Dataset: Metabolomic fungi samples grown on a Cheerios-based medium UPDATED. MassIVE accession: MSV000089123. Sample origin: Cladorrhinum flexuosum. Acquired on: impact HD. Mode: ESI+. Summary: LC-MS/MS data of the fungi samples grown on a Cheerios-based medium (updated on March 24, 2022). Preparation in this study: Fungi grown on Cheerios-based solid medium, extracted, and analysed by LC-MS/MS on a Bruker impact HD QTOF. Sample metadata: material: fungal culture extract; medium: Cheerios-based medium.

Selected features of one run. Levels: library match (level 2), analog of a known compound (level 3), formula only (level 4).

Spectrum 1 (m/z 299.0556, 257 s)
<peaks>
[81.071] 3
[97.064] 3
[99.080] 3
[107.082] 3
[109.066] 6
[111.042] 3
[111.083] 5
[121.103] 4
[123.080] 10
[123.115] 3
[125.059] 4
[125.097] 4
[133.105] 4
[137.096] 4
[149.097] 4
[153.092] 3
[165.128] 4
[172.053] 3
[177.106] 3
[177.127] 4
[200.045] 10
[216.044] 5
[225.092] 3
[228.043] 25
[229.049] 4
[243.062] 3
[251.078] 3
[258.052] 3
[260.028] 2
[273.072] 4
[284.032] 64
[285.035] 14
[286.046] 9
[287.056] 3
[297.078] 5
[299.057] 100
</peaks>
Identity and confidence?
Ion formula C16H11O6+; adduct and structure open. Confidence 0.92.
Annotated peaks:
228.043 C13H8O4+•
284.032 C15H8O6+•
299.057 precursor
Structure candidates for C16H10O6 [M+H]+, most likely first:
3'-Methoxycoumestrol, COc1cc2c(cc1O)oc1c3ccc(O)cc3oc(=O)c21 (0.21)
Isotrifoliol, COc1cc(O)cc2oc(=O)c3c4ccc(O)cc4oc3c12 (0.04)
3,8-dihydroxy-9-methoxy-[1]benzofuro[3,2-c]chromen-6-one, COc1cc2oc3c4ccc(O)cc4oc(=O)c3c2cc1O (0.04)
none of these (0.71)

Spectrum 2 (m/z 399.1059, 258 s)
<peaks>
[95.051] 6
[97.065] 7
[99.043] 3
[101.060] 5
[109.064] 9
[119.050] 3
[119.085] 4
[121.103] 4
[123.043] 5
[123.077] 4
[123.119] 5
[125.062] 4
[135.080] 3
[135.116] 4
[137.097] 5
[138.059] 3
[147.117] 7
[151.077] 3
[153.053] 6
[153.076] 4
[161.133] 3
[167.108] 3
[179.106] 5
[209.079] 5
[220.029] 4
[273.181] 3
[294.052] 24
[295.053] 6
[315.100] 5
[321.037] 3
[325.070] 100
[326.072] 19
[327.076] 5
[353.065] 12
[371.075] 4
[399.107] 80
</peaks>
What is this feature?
Likely formula C19H20O8 ([M+Na]+, ion C19H20NaO8+). Class: Benzene and substituted derivatives. Confidence 0.92.
Annotated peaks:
97.065 C6H9O+
101.060 C5H9O2+
137.097 C9H13O+
147.117 C11H15+
153.053 C6H10NaO3+
209.079 C9H14NaO4+
294.052 C15H11NaO5+•
325.070 C16H14NaO6+ (C3H6O2 lost)
353.065 C17H14NaO7+ (C2H6O lost)
399.107 precursor
Structure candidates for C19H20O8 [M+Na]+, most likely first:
Pestalotione D, CCOC(=O)c1c(O)cc(C)cc1Oc1c(O)cc(OC)cc1C(=O)OC (0.16)
Ethyl Asterrate, CCOC(=O)c1c(O)cc(C)cc1Oc1c(OC)cc(O)cc1C(=O)OC (0.15)
none of these (0.69)

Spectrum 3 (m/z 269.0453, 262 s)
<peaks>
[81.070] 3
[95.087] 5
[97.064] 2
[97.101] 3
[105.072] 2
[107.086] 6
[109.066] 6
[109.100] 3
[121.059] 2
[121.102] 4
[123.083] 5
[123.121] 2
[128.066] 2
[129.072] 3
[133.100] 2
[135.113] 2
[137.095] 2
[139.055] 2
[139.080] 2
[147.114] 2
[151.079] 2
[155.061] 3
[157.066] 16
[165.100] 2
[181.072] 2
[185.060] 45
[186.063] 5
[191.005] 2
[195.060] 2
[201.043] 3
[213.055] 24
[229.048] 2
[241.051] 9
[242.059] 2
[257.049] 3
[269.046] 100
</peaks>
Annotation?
Ion formula C15H9O5+; adduct and structure open. Confidence 0.98.
Annotated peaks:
139.055 C11H7+
185.060 C12H9O2+ (C3O3 lost)
213.055 C13H9O3+ (C2O2 lost)
241.051 C14H9O4+ (CO lost)
269.046 precursor

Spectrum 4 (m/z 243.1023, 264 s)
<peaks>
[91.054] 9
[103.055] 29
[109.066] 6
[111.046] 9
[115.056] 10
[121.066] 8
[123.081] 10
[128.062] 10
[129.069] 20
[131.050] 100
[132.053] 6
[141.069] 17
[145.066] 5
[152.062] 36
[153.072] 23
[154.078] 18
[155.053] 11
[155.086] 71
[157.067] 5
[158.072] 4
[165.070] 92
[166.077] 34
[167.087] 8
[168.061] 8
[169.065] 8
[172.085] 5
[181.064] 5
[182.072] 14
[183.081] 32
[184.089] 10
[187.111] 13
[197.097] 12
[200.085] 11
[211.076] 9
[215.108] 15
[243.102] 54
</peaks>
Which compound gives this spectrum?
Likely formula C15H14O3 ([M+H]+, ion C15H15O3+). Class: Kavalactones. Confidence 0.99.
Annotated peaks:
91.054 C7H7+
103.055 C8H7+
109.066 C7H9O+
121.066 C8H9O+
129.069 C10H9+
131.050 C9H7O+
152.062 C12H8+•
154.078 C12H10+•
155.086 C12H11+ (C3H4O3 lost)
165.070 C13H9+ (C2H6O3 lost)
166.077 C13H10+•
169.065 C12H9O+ (C3H6O2 lost)
183.081 C13H11O+ (C2H4O2 lost)
184.089 C13H12O+•
197.097 C14H13O+ (CH2O2 lost)
211.076 C14H11O2+ (CH4O lost)
215.108 C14H15O2+ (CO lost)
243.102 precursor
Structure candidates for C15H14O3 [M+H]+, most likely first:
Penstyrylpyrone, COc1cc(C=Cc2ccccc2)oc(=O)c1C (0.48)
5-methoxy-7-[(E)-2-phenylethenyl]-3H-oxepin-2-one, COC1=CCC(=O)OC(C=Cc2ccccc2)=C1 (0.05)
none of these (0.47)

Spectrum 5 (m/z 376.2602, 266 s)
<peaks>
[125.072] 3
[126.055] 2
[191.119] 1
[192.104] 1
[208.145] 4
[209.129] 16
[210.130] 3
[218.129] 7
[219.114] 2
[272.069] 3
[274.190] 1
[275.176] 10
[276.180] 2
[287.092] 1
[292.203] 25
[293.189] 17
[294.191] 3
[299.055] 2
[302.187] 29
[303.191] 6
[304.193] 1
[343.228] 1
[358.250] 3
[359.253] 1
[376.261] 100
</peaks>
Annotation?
Ion formula C21H34N3O3+; adduct and structure open. Class: Benzene and substituted derivatives. Confidence 0.94.
Annotated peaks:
125.072 C6H9N2O+
126.055 C6H8NO2+
191.119 C11H15N2O+
208.145 C11H18N3O+
209.129 C11H17N2O2+
218.129 C12H16N3O+
219.114 C12H15N2O2+
275.176 C16H23N2O2+
292.203 C16H26N3O2+ (C5H8O lost)
293.189 C19H23N3+•
302.187 C17H24N3O2+ (C4H10O lost)
358.250 C21H32N3O2+ (H2O lost)
376.261 precursor

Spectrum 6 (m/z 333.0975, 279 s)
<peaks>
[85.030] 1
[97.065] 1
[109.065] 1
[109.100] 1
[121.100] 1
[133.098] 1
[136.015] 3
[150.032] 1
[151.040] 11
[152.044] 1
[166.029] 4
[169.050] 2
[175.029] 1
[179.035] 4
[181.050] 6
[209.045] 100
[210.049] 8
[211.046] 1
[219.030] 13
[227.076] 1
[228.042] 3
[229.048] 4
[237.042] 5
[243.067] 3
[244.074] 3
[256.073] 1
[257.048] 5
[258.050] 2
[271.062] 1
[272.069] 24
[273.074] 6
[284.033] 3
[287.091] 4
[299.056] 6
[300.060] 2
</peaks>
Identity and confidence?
[M+H]+ of C17H16O7. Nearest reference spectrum sulochrin, COC(=O)c1cc(O)cc(OC)c1C(=O)c1c(O)cc(C)cc1O; the fit is partial, so an isomer is as likely. (Benzene and substituted derivatives).
Annotated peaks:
151.040 C8H7O3+
179.035 C9H7O4+
181.050 C9H9O4+
209.045 C10H9O5+
219.030 C11H7O5+

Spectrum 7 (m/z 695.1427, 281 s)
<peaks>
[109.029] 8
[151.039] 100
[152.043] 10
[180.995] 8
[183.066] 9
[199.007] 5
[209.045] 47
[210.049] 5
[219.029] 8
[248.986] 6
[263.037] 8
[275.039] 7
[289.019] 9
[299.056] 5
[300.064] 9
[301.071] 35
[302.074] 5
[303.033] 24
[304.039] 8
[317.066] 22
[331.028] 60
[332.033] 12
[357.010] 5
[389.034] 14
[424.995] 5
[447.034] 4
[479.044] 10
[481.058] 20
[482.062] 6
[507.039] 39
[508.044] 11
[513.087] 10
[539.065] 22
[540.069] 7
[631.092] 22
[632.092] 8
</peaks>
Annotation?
Likely formula C34H30O14S ([M+H]+, ion C34H31O14S+). Class: Benzene and substituted derivatives. Confidence 0.99.
Annotated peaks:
109.029 C6H5O2+
151.039 C8H7O3+
180.995 C8H5O3S+
183.066 C9H11O4+
199.007 C8H7O4S+
209.045 C10H9O5+
219.029 C11H7O5+
263.037 C13H11O4S+
275.039 C14H11O4S+
289.019 C10H9O10+
299.056 C16H11O6+
301.071 C16H13O6+
303.033 C15H11O5S+
317.066 C16H13O7+
331.028 C16H11O6S+
357.010 C13H9O12+
389.034 C18H13O8S+
479.044 C24H15O9S+
507.039 C25H15O10S+
513.087 C25H21O10S+
539.065 C26H19O11S+
631.092 C32H23O12S+ (C2H8O2 lost)
Structure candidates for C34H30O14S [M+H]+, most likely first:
Polluxochrin, COC(=O)c1c(Sc2c(O)cc(OC)c(C(=O)c3c(O)cc(C)cc3O)c2C(=O)OC)c(O)cc(OC)c1C(=O)c1c(O)cc(C)cc1O (0.30)
COC(=O)c1c(Sc2c(O)cc(OC)c(C(=O)c3c(O)cc(C)cc3O)c2C(=O)OC)c(OC)cc(O)c1C(=O)c1c(O)cc(C)cc1O (in silico) (0.03)
none of these (0.67)

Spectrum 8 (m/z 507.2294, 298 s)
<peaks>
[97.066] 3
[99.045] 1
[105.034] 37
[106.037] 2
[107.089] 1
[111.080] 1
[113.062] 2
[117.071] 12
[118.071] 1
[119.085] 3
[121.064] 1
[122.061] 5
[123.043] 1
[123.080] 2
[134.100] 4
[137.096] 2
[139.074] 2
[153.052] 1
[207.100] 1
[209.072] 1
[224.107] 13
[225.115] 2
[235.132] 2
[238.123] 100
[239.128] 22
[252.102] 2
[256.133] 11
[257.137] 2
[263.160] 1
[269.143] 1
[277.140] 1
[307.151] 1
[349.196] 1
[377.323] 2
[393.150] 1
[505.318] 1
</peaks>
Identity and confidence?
C32H30N2O4, seen as [M+H]+. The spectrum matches Asperphenamate, O=C(NC(COC(=O)C(Cc1ccccc1)NC(=O)c1ccccc1)Cc1ccccc1)c1ccccc1 (MSI level 2). Compound class: Carboxylic acids and derivatives.
Annotated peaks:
105.034 C7H5O+ benzoyl
117.071 C9H9+
122.061 C7H8NO+ from *NC(=O)c1ccccc1
224.107 C15H14NO+ from *C(Cc1ccccc1)NC(=O)c1ccccc1
238.123 C16H16NO+ from *CC(Cc1ccccc1)NC(=O)c1ccccc1
252.102 C16H14NO2+

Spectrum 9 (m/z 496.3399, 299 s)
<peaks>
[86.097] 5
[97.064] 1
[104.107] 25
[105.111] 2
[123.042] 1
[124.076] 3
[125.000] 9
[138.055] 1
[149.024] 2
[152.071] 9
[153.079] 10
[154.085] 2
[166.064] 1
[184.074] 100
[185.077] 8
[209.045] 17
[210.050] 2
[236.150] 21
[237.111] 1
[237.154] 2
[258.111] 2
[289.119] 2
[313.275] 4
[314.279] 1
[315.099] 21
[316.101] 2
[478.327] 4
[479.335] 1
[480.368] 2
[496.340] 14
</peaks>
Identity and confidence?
lysophosphatidylcholine; LPC 16:0; C24H50NO7P; [M+H]+.
Annotated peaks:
86.097 C5H12N+
104.107 C5H14NO+
125.000 C2H6O4P+
152.071 C8H10NO2+
153.079 C8H11NO2+•
184.074 C5H15NO4P+
313.275 C19H37O3+
496.340 precursor

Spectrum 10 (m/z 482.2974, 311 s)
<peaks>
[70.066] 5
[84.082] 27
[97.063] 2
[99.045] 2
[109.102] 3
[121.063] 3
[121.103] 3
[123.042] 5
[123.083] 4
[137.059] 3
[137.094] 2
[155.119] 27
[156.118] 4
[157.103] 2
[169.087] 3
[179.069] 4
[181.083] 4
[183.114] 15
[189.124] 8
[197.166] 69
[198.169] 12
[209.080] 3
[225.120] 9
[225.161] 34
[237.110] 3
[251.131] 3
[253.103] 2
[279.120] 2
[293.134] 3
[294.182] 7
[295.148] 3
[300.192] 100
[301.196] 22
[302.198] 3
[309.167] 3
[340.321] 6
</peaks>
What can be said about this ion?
Likely formula C23H39N5O6 ([M+H]+, ion C23H40N5O6+). Confidence 0.91.
Annotated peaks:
70.066 C4H8N+
84.082 C5H10N+
155.119 C8H15N2O+
183.114 C9H15N2O2+
189.124 C8H17N2O3+
197.166 C11H21N2O+
225.120 C6H17N4O5+
225.161 C12H21N2O2+
294.182 C15H24N3O3+
300.192 C14H26N3O4+

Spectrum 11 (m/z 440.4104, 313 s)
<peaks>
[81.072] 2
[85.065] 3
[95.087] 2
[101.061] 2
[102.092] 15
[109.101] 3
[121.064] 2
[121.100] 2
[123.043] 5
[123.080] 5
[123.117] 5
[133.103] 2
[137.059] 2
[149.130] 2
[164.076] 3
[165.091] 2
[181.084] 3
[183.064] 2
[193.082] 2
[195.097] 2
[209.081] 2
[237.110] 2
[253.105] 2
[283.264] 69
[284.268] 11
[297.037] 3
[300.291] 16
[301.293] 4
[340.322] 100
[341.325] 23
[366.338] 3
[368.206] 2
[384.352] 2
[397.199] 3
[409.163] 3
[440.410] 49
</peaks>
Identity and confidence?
Likely formula C27H53NO3 ([M+H]+, ion C27H54NO3+). Confidence 0.92.
Annotated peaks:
102.092 C5H12NO+
123.117 C9H15+
283.264 C18H35O2+
300.291 C18H38NO2+
340.322 C21H42NO2+
440.410 precursor
Structure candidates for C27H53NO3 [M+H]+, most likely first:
CCCCCCCCCCCCCCCC(=O)OCCN1C(C)(C)CC(O)CC1(C)C (in silico) (0.20)
none of these (0.80)

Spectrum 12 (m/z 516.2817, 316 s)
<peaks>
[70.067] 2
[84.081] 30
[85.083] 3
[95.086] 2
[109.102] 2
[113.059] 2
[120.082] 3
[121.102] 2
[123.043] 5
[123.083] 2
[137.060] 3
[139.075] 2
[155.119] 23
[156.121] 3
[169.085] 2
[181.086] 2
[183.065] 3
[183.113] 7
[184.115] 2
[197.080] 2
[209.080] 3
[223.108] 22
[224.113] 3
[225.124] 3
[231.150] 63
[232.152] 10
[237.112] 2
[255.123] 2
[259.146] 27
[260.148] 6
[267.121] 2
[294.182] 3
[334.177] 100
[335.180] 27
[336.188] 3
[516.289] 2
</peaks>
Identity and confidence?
Likely formula C26H37N5O6 ([M+H]+, ion C26H38N5O6+). Confidence 0.90.
Annotated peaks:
84.081 C5H10N+
155.119 C8H15N2O+
183.113 C9H15N2O2+
223.108 C11H15N2O3+
231.150 C14H19N2O+
259.146 C15H19N2O2+
334.177 C17H24N3O4+
516.289 precursor

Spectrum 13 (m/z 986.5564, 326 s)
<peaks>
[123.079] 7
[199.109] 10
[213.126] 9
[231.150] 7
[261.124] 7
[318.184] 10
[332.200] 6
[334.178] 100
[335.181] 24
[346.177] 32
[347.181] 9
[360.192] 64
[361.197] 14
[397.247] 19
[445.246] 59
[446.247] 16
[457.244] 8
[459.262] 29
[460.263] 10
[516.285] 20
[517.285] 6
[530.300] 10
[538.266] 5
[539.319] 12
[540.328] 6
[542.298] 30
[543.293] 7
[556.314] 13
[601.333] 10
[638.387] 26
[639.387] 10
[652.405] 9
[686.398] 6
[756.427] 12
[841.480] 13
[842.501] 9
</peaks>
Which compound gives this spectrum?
No annotation.

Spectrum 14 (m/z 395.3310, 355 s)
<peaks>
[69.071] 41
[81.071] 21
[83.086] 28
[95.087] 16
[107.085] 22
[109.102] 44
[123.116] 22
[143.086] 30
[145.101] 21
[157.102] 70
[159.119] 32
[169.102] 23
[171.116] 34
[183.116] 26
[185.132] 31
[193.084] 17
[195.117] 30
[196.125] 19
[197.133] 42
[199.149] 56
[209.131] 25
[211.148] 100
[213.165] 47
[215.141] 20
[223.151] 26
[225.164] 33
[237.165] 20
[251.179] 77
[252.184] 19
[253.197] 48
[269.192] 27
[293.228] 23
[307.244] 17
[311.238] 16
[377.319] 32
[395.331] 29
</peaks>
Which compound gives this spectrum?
Ion formula C28H43O+; adduct and structure open. Class: Steroids and steroid derivatives. Confidence 1.00.
Annotated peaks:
69.071 C5H9+
81.071 C6H9+
83.086 C6H11+
95.087 C7H11+
107.085 C8H11+
109.102 C8H13+
143.086 C11H11+
145.101 C11H13+
157.102 C12H13+
169.102 C13H13+
185.132 C14H17+
195.117 C15H15+
196.125 C15H16+•
197.133 C15H17+
199.149 C15H19+
211.148 C16H19+
213.165 C16H21+
225.164 C17H21+
237.165 C18H21+
253.197 C19H25+
269.192 C19H25O+
293.228 C22H29+
307.244 C23H31+ (C5H12O lost)
311.238 C22H31O+ (C6H12 lost)
395.331 precursor
Structure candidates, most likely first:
Cerevisterol, CC(C)C(C)C=CC(C)C1CCC2C3=CC(O)C4(O)CC(O)CCC4(C)C3CCC21C as [M+H-2H2O]+ (0.20)
ergosta-5,7,22,24(28)-tetraen-3beta-ol, C=C(C=CC(C)C1CCC2C3=CC=C4CC(O)CCC4(C)C3CCC21C)C(C)C as [M+H]+ (0.14)
2beta,3beta,12alpha-trihydroxyergosta-7,22-diene, CC(C)C(C)C=CC(C)C1CCC2C3=CCC4CC(O)C(O)CC4(C)C3CC(O)C21C as [M+H-2H2O]+ (0.06)
none of these (0.60)

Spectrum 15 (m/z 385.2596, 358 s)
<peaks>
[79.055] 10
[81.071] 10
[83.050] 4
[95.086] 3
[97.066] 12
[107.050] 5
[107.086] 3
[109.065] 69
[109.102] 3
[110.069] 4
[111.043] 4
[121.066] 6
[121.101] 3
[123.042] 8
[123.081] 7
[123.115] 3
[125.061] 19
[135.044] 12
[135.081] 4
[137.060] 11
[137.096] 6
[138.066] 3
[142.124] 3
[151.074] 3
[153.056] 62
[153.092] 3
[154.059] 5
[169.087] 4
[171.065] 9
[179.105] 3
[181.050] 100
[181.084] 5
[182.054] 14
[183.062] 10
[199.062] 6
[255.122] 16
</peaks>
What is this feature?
Likely formula C21H36O6 ([M+H]+, ion C21H37O6+). Confidence 0.92.
Annotated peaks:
79.055 C6H7+
81.071 C6H9+
97.066 C6H9O+
107.050 C7H7O+
109.065 C7H9O+
121.066 C8H9O+
135.044 C8H7O2+
135.081 C9H11O+
153.056 C8H9O3+
171.065 C8H11O4+
181.050 C9H9O4+
Structure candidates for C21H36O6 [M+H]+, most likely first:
tributyl cyclohexane-1,2,3-tricarboxylate, CCCCOC(=O)C1CCCC(C(=O)OCCCC)C1C(=O)OCCCC (0.11)
tributyl cyclohexane-1,2,4-tricarboxylate, CCCCOC(=O)C1CCC(C(=O)OCCCC)C(C(=O)OCCCC)C1 (0.07)
tributyl cyclohexane-1,3,5-tricarboxylate, CCCCOC(=O)C1CC(C(=O)OCCCC)CC(C(=O)OCCCC)C1 (0.04)
tris(2-methylpropyl) cyclohexane-1,2,3-tricarboxylate, CC(C)COC(=O)C1CCCC(C(=O)OCC(C)C)C1C(=O)OCC(C)C (0.03)
none of these (0.75)

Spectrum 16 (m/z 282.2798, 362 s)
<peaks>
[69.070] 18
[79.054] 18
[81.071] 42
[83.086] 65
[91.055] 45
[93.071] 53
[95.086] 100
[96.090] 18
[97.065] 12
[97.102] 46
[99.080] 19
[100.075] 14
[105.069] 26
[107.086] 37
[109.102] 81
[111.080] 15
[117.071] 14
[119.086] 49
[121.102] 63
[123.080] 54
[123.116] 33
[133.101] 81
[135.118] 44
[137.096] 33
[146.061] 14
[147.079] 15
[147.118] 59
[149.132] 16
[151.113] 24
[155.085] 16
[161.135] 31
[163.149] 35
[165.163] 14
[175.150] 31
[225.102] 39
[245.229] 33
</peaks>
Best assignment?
Ion formula C18H36NO+; adduct and structure open. Confidence 0.95.
Annotated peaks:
69.070 C5H9+
79.054 C6H7+
81.071 C6H9+
83.086 C6H11+
91.055 C7H7+
93.071 C7H9+
95.086 C7H11+
97.065 C6H9O+
97.102 C7H13+
99.080 C6H11O+
100.075 C5H10NO+
107.086 C8H11+
109.102 C8H13+
119.086 C9H11+
121.102 C9H13+
123.116 C9H15+
133.101 C10H13+
135.118 C10H15+
137.096 C9H13O+
147.118 C11H15+
151.113 C10H15O+
165.163 C12H21+

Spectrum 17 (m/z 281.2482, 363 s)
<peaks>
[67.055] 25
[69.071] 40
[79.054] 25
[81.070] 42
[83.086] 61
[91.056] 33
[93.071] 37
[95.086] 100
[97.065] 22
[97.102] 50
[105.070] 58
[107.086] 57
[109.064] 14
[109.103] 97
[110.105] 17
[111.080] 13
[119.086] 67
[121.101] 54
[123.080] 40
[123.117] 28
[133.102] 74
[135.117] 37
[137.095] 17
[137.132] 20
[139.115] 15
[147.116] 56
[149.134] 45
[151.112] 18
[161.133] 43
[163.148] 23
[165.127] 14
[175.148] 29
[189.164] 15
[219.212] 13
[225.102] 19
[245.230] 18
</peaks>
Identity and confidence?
Ion formula C18H33O2+; adduct and structure open. Class: Fatty Acyls. Confidence 1.00.
Annotated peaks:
67.055 C5H7+
79.054 C6H7+
81.070 C6H9+
83.086 C6H11+
93.071 C7H9+
95.086 C7H11+
97.065 C6H9O+
97.102 C7H13+
105.070 C8H9+
107.086 C8H11+
111.080 C7H11O+
119.086 C9H11+
121.101 C9H13+
123.117 C9H15+
133.102 C10H13+
135.117 C10H15+
137.132 C10H17+
147.116 C11H15+
149.134 C11H17+
151.112 C10H15O+
219.212 C16H27+ (C2H6O2 lost)

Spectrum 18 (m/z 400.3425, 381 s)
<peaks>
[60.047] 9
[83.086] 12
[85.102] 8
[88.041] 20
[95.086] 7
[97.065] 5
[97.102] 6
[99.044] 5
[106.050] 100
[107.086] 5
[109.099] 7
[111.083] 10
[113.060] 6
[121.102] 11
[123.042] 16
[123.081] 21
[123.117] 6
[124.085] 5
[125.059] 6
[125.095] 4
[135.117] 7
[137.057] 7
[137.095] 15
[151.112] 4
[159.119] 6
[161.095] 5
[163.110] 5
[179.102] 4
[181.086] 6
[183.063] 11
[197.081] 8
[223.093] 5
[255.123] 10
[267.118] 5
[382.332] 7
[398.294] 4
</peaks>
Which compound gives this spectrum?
Ion formula C23H46NO4+; adduct and structure open. Class: Carboxylic acids and derivatives. Confidence 1.00.
Annotated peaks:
83.086 C6H11+
85.102 C6H13+
95.086 C7H11+
97.065 C6H9O+
97.102 C7H13+
99.044 C5H7O2+
106.050 C3H8NO3+
107.086 C8H11+
113.060 C6H9O2+
121.102 C9H13+
123.117 C9H15+
125.059 C7H9O2+
135.117 C10H15+
151.112 C10H15O+
181.086 C10H13O3+
382.332 C23H44NO3+ (H2O lost)
